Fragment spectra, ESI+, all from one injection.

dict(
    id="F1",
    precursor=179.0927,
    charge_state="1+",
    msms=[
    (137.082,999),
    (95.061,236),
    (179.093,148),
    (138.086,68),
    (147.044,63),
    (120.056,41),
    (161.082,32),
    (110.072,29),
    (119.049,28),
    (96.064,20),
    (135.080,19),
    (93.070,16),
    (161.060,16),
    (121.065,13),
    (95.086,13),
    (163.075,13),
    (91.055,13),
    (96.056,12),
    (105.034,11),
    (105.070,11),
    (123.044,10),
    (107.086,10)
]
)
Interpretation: Best ion formula, uncertain: C8H11N4O+. RT = 0.0 min.
Fragment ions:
  95.061: C5H7N2+ (loss of C3H4N2O)
  120.056: C6H6N3+ (loss of C2H5NO)
  137.082: C6H9N4+ (loss of C2H2O)
  179.093: precursor

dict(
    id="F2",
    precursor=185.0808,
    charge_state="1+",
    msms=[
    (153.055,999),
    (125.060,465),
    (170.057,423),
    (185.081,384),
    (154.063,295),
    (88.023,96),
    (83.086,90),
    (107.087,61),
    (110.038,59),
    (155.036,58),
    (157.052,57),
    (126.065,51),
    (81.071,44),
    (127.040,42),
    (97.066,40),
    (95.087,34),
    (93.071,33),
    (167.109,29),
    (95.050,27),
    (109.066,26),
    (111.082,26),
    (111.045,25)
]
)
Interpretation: Ion C9H13O4+, likely [M+H]+ of C9H12O4; structure open. Likely class: Phenols. RT = 0.1 min.
Fragment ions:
  81.071: C6H9+
  83.086: C6H11+
  97.066: C6H9O+ (loss of C3H4O3)
  125.060: C7H9O2+ (loss of C2H4O2)
  153.055: C8H9O3+ (loss of CH4O)
  154.063: C8H10O3+•
  170.057: C8H10O4+•
  185.081: precursor

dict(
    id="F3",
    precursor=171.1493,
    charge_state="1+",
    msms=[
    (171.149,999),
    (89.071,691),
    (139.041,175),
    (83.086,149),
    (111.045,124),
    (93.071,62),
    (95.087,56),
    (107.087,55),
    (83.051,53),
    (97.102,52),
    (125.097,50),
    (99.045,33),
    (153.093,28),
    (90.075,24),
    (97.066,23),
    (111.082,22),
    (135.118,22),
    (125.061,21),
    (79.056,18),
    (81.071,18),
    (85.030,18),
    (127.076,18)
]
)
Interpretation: Ion C9H19N2O+, likely [M+H]+ of C9H18N2O; structure open. RT = 0.1 min.
Candidates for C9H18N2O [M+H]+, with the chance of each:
  3-Cyclohexyl-1,1-dimethylurea, CN(C)C(=O)NC1CCCCC1 25%
  1-Cyclohexyl-3-ethylurea, CCNC(=O)NC1CCCCC1 5%
  something else 70%
Fragment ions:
  83.086: C6H11+ (loss of C3H8N2O)
  89.071: C3H9N2O+ (loss of C6H10)
  171.149: precursor

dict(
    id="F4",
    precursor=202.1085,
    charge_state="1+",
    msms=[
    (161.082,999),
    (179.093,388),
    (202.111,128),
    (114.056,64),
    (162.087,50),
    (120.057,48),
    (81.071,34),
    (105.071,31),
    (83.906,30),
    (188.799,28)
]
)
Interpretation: Composition C10H12N5+; not identified further. RT = 0.1 min.
Fragment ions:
  120.057: C6H6N3+ (loss of C4H6N2)
  161.082: C8H9N4+ (loss of C2H3N)
  202.111: precursor

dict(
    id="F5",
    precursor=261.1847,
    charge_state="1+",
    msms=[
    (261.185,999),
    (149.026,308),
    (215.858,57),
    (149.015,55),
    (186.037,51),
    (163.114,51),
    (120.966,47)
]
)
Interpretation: Unknown. RT = 0.3 min

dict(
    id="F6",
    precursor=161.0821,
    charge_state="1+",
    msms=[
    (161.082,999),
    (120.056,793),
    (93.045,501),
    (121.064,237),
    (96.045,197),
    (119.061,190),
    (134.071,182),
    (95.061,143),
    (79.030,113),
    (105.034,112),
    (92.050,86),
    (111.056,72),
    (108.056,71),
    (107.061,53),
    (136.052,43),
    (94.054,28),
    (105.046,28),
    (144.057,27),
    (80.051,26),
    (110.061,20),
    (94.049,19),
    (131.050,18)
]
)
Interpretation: Composition C8H9N4+; not identified further. RT = 0.4 min.
Fragment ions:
  79.030: C4H3N2+ (loss of C4H6N2)
  92.050: C6H6N+ (loss of C2H3N3)
  93.045: C5H5N2+ (loss of C3H4N2)
  95.061: C5H7N2+ (loss of C3H2N2)
  107.061: C6H7N2+ (loss of C2H2N2)
  108.056: C5H6N3+ (loss of C3H3N)
  119.061: C7H7N2+ (loss of CH2N2)
  120.056: C6H6N3+ (loss of C2H3N)
  121.064: C6H7N3+•
  134.071: C7H8N3+ (loss of HCN)
  161.082: precursor

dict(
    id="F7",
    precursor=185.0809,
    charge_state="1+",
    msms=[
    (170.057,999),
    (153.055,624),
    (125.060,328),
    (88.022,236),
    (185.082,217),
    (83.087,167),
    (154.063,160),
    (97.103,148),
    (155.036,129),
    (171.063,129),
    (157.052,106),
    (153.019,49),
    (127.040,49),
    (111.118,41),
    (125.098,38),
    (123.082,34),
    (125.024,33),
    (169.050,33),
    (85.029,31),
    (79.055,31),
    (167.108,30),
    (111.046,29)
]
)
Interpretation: Ion C9H13O4+, likely [M+H]+ of C9H12O4; structure open. Likely class: Phenols. RT = 0.5 min.
Fragment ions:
  125.060: C7H9O2+ (loss of C2H4O2)
  127.040: C6H7O3+ (loss of C3H6O)
  153.055: C8H9O3+ (loss of CH4O)
  154.063: C8H10O3+•
  170.057: C8H10O4+•
  185.082: precursor

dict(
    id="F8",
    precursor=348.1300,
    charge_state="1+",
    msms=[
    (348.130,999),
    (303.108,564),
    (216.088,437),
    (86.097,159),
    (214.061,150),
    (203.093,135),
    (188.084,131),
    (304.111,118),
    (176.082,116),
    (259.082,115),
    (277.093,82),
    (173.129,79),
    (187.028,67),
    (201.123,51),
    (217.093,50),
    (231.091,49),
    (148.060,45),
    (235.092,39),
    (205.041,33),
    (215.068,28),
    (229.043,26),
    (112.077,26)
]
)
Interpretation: [M+H]+ of C15H17N5O5: Kinetin Riboside, OCC1OC(n2cnc3c(NCc4ccco4)ncnc32)C(O)C1O, or an isomer much like it. RT = 0.6 min.
Candidates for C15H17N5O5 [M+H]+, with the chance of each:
  Kinetin Riboside, OCC1OC(n2cnc3c(NCc4ccco4)ncnc32)C(O)C1O 48%
  CC#Cc1nc(N)c2c(C(N)=O)cn(C3OC(CO)C(O)C3O)c2n1 6%
  something else 46%
Fragment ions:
  86.097: C5H12N+
  148.060: C5H10NO4+
  176.082: C9H10N3O+
  203.093: C10H11N4O+
  214.061: C11H8N3O2+
  216.088: C10H10N5O+
  259.082: C12H11N4O3+ (loss of C3H7NO2)
  277.093: C12H13N4O4+ (loss of C3H5NO)
  303.108: C14H15N4O4+ (loss of CH3NO)
  348.130: precursor

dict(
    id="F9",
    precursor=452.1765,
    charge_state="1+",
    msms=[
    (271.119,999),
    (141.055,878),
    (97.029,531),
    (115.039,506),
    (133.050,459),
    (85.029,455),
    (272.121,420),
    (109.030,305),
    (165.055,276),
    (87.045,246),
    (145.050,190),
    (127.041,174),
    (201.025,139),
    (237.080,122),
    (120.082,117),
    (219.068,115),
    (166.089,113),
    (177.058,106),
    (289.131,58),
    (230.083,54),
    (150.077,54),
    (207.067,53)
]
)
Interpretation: Ion C18H30NO12+, likely [M+NH4]+ of C18H26O12; structure open. RT = 0.6 min.
Fragment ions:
  85.029: C4H5O2+
  87.045: C4H7O2+
  97.029: C5H5O2+
  115.039: C5H7O3+
  133.050: C5H9O4+
  141.055: C7H9O3+
  145.050: C6H9O4+
  165.055: C9H9O3+
  177.058: C13H7N+•
  201.025: C4H9O9+
  219.068: C15H9NO+•
  237.080: C15H11NO2+•
  271.119: C13H19O6+

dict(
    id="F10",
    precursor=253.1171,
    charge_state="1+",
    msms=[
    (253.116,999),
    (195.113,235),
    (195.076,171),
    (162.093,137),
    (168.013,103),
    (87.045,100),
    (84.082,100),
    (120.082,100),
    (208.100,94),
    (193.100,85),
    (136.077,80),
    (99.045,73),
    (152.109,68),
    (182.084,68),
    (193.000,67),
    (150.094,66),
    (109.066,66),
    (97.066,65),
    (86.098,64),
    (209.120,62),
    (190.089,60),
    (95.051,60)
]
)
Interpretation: Unknown. RT = 0.6 min

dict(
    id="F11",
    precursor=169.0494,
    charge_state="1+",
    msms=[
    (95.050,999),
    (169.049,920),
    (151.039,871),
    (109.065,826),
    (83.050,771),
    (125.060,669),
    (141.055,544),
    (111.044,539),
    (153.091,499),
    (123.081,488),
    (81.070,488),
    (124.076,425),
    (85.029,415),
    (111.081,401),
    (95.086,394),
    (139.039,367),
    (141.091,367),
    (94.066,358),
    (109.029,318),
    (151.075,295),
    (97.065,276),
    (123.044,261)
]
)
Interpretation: Composition C8H9O4+; not identified further. RT = 0.7 min.
Fragment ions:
  81.070: C6H9+ (loss of C2O4)
  83.050: C5H7O+ (loss of C3H2O3)
  85.029: C4H5O2+ (loss of C4H4O2)
  95.050: C6H7O+ (loss of C2H2O3)
  97.065: C6H9O+ (loss of C2O3)
  109.029: C6H5O2+ (loss of C2H4O2)
  111.044: C6H7O2+ (loss of C2H2O2)
  123.044: C7H7O2+ (loss of CH2O2)
  125.060: C7H9O2+ (loss of CO2)
  139.039: C7H7O3+ (loss of CH2O)
  141.055: C7H9O3+ (loss of CO)
  151.039: C8H7O3+ (loss of H2O)
  169.049: precursor

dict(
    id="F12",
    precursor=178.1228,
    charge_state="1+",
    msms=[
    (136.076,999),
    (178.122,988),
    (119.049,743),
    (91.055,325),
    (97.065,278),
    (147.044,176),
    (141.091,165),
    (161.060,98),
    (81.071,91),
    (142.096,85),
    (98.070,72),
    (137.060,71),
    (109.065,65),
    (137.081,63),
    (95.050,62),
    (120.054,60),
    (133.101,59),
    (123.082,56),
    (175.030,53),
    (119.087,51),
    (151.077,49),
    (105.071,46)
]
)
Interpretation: Ion C11H16NO+, likely [M+H]+ of C11H15NO; structure open. RT = 0.7 min.
Fragment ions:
  81.071: C6H9+ (loss of C5H7NO)
  91.055: C7H7+ (loss of C4H9NO)
  95.050: C6H7O+ (loss of C5H9N)
  97.065: C6H9O+ (loss of C5H7N)
  109.065: C7H9O+ (loss of C4H7N)
  119.049: C8H7O+ (loss of C3H9N)
  133.101: C10H13+ (loss of CH3NO)
  136.076: C8H10NO+ (loss of C3H6)
  178.122: precursor

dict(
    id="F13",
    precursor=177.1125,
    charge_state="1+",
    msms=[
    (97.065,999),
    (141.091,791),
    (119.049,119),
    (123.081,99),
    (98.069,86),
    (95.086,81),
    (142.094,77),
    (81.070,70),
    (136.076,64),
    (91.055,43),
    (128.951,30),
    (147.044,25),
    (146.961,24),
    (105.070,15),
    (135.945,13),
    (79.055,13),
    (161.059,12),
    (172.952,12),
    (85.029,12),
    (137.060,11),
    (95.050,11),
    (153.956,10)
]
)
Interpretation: Ion C8H17O4+, likely [M+H]+ of C8H16O4; structure open. RT = 0.7 min.
Candidates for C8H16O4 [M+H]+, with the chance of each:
  CC(O)C1(O)CCC(O)OC1C (in silico) 18%
  2,3-Dihydropyrenophorolic acid, CC(O)CCC(O)CCC(=O)O 4%
  something else 78%
Fragment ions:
  81.070: C6H9+ (loss of C2H8O4)
  91.055: C7H7+ (loss of CH10O4)
  95.086: C7H11+ (loss of CH6O4)
  97.065: C6H9O+ (loss of C2H8O3)
  141.091: C8H13O2+ (loss of 2 H2O)

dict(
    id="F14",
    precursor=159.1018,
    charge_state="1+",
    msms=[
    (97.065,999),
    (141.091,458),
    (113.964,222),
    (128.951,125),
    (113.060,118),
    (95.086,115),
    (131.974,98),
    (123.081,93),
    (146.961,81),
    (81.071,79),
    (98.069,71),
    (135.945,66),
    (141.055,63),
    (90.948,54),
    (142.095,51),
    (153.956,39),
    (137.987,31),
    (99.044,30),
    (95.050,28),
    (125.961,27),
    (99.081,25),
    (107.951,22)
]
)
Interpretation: Ion C8H15O3+, likely [M+H]+ of C8H14O3; structure open. RT = 0.8 min.
Fragment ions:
  81.071: C6H9+ (loss of C2H6O3)
  95.086: C7H11+ (loss of CH2O2 + H2O)
  97.065: C6H9O+ (loss of C2H6O2)
  113.060: C6H9O2+ (loss of C2H6O)
  141.091: C8H13O2+ (loss of H2O)

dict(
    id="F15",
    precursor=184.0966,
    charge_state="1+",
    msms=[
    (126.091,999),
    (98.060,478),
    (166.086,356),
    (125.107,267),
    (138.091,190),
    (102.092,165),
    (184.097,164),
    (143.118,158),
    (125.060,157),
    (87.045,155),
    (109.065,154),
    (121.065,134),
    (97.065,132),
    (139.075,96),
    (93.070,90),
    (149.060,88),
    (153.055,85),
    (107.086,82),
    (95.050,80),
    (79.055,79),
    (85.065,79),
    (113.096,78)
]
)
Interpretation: Composition C9H14NO3+; not identified further. RT = 0.8 min.
Fragment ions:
  79.055: C6H7+
  85.065: C5H9O+ (loss of C4H5NO2)
  87.045: C4H7O2+ (loss of C5H7NO)
  93.070: C7H9+ (loss of C2H5NO3)
  95.050: C6H7O+ (loss of C3H7NO2)
  97.065: C6H9O+ (loss of C3H5NO2)
  98.060: C5H8NO+ (loss of C4H6O2)
  102.092: C5H12NO+ (loss of C4H2O2)
  107.086: C8H11+ (loss of CH3NO3)
  109.065: C7H9O+ (loss of C2H5NO2)
  113.096: C7H13O+ (loss of C2HNO2)
  121.065: C8H9O+ (loss of CH5NO2)
  125.060: C7H9O2+ (loss of C2H5NO)
  126.091: C7H12NO+ (loss of C2H2O2)
  138.091: C8H12NO+ (loss of CH2O2)
  139.075: C8H11O2+ (loss of CH3NO)
  149.060: C9H9O2+ (loss of H2O + NH3)
  153.055: C8H9O3+ (loss of CH5N)
  166.086: C9H12NO2+ (loss of H2O)
  184.097: precursor

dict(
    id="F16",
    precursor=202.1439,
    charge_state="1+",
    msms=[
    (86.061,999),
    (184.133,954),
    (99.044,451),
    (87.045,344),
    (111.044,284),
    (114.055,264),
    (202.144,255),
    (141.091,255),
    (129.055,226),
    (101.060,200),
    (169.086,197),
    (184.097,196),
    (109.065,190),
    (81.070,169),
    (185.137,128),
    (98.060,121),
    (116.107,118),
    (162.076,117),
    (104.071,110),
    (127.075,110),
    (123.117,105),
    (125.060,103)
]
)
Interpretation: Ion C10H20NO3+, likely [M+H]+ of C10H19NO3; structure open. RT = 0.9 min.
Fragment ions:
  81.070: C6H9+
  86.061: C4H8NO+
  87.045: C4H7O2+
  98.060: C5H8NO+
  99.044: C5H7O2+
  101.060: C5H9O2+
  104.071: C4H10NO2+ (loss of C6H10O)
  109.065: C7H9O+ (loss of C3H11NO2)
  111.044: C6H7O2+ (loss of C4H13NO)
  114.055: C5H8NO2+ (loss of C5H12O)
  116.107: C6H14NO+ (loss of C4H6O2)
  123.117: C9H15+ (loss of CH5NO3)
  125.060: C7H9O2+ (loss of C3H11NO)
  127.075: C7H11O2+ (loss of C3H9NO)
  129.055: C6H9O3+ (loss of C4H11N)
  141.091: C8H13O2+ (loss of C2H7NO)
  184.133: C10H18NO2+ (loss of H2O)
  202.144: precursor

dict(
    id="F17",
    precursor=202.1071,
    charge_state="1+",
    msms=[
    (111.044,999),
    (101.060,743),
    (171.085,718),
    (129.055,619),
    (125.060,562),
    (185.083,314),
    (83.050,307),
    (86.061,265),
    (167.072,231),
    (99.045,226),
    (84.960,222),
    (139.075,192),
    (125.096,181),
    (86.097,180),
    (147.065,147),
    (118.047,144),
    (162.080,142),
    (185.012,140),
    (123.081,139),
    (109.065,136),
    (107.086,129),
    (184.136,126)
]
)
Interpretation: Composition C9H16NO4+; not identified further. Possibly formed in the source. RT = 1.0 min.
Fragment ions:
  83.050: C5H7O+
  99.045: C5H7O2+
  101.060: C5H9O2+
  107.086: C8H11+ (loss of CH5NO4)
  109.065: C7H9O+ (loss of C2H7NO3)
  111.044: C6H7O2+ (loss of C3H9NO2)
  125.060: C7H9O2+ (loss of C2H7NO2)
  129.055: C6H9O3+ (loss of C3H7NO)
  139.075: C8H11O2+ (loss of CH5NO2)
  147.065: C6H11O4+ (loss of C3H5N)

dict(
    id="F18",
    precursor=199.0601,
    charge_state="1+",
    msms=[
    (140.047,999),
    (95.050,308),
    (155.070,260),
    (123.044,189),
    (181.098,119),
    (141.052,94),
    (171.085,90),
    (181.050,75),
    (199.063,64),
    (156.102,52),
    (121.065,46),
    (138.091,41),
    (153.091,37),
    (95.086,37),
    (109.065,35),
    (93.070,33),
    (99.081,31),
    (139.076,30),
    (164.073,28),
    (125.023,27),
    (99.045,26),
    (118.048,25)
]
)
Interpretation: C9H10O5, [M+H]+: Syringic acid or an isomer (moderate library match). COc1cc(C(=O)O)cc(OC)c1O. (Benzenoids > Benzene and substituted derivatives). RT = 1.0 min.
Fragment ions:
  95.050: C6H7O+
  121.065: C8H9O+ (loss of CH2O4)
  123.044: C7H7O2+ (loss of C2H4O3)
  125.023: C6H5O3+ (loss of C3H6O2)
  140.047: C7H8O3+•
  155.070: C8H11O3+ (loss of CO2)
  181.050: C9H9O4+ (loss of H2O)

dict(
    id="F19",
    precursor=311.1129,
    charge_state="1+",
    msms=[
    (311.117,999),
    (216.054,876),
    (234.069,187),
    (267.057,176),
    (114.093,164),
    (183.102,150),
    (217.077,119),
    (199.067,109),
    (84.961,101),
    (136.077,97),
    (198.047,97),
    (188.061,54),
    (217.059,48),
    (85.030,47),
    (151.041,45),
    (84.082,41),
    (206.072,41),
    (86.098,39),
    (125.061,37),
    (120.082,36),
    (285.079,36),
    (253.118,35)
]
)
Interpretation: No annotation. RT = 1.1 min

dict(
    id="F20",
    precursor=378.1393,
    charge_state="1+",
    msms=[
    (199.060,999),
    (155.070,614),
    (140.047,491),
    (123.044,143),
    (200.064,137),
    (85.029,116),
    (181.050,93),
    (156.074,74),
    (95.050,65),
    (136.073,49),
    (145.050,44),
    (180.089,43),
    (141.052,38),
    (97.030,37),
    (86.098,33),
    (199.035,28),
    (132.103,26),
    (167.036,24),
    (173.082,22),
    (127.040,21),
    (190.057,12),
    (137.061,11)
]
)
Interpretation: [M+NH4]+ of C15H20O10: Glucosyringic acid, COc1cc(C(=O)O)cc(OC)c1OC1OC(CO)C(O)C(O)C1O, or an isomer much like it. Likely class: Tannins. RT = 1.1 min.
Candidates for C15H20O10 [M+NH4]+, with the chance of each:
  Glucosyringic acid, COc1cc(C(=O)O)cc(OC)c1OC1OC(CO)C(O)C(O)C1O 40%
  Benzoic acid + 1O, 2MeO, O-Hex, COc1cc(C(=O)OC2OC(CO)C(O)C(O)C2O)cc(OC)c1O 12%
  something else 48%
Fragment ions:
  85.029: C4H5O2+
  95.050: C6H7O+
  123.044: C7H7O2+
  140.047: C7H8O3+•
  145.050: C6H9O4+
  155.070: C8H11O3+
  181.050: C9H9O4+
  199.060: C9H11O5+

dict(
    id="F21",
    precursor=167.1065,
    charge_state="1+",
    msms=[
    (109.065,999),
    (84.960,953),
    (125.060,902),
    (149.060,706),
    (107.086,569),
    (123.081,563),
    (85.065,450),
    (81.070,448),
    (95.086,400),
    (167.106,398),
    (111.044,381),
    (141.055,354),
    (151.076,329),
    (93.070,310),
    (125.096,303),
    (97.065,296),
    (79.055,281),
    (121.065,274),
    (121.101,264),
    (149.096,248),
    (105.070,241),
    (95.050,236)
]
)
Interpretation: Ion C10H15O2+, likely [M+H]+ of C10H14O2; structure open. RT = 1.1 min.
Fragment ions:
  79.055: C6H7+ (loss of C4H8O2)
  81.070: C6H9+ (loss of C4H6O2)
  85.065: C5H9O+ (loss of C5H6O)
  93.070: C7H9+ (loss of C3H6O2)
  95.050: C6H7O+ (loss of C4H8O)
  95.086: C7H11+ (loss of C3H4O2)
  97.065: C6H9O+ (loss of C4H6O)
  105.070: C8H9+ (loss of C2H6O2)
  107.086: C8H11+ (loss of C2H4O2)
  109.065: C7H9O+ (loss of C3H6O)
  111.044: C6H7O2+ (loss of C4H8)
  121.065: C8H9O+ (loss of C2H6O)
  121.101: C9H13+ (loss of CH2O2)
  125.060: C7H9O2+ (loss of C3H6)
  149.096: C10H13O+ (loss of H2O)
  151.076: C9H11O2+ (loss of CH4)
  167.106: precursor

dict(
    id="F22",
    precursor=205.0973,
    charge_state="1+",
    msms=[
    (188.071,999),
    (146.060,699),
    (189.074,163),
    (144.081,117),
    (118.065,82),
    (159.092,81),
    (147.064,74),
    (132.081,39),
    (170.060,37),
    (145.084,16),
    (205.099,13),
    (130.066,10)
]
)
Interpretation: C11H12N2O2, seen as [M+H]+. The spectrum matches Tryptophan, NC(Cc1c[nH]c2ccccc12)C(=O)O (MSI level 2). The spectrum does not separate it from O=C(O)CNCc1c[nH]c2ccccc12. (Indoles and derivatives). RT = 1.1 min.
Fragment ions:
  118.065: C8H8N+ (loss of C3H5NO2)
  130.066: C9H8N+ (loss of C2H5NO2)
  132.081: C9H10N+ (loss of C2H3NO2)
  144.081: C10H10N+ (loss of CH3NO2)
  146.060: C9H8NO+ (loss of C2H5NO)
  159.092: C10H11N2+ (loss of CH2O2)
  170.060: C11H8NO+ (loss of H2O + NH3)
  188.071: C11H10NO2+ (loss of NH3)
  205.099: precursor

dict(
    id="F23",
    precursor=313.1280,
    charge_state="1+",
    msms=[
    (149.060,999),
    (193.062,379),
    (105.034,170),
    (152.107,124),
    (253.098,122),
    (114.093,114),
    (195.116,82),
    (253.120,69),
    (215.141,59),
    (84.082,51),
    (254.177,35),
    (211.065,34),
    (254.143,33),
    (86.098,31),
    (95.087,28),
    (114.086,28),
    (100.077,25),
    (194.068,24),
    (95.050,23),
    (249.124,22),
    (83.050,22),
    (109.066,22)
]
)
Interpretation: Not annotated. RT = 1.1 min

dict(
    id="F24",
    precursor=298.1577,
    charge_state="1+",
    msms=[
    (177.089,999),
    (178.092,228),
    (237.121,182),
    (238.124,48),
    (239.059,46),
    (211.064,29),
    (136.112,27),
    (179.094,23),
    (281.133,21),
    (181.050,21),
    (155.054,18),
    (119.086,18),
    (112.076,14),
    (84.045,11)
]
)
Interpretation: No confident match or formula. RT = 1.2 min

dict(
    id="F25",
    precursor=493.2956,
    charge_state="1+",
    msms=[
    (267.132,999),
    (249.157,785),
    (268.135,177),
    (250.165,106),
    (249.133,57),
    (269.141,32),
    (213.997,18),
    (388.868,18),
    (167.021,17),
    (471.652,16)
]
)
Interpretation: No annotation. RT = 1.3 min

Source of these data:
Organism listed for the study: Bike
Instrument: Q Exactive
Preparation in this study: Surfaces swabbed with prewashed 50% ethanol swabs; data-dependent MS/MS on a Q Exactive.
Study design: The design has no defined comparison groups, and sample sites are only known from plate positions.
Sample: extract: 50% ethanol swab; setting: bike and helmet surfaces; material: swab of bike, helmet or lock surface
Project: Wide MS Course Human Habitat Group 1
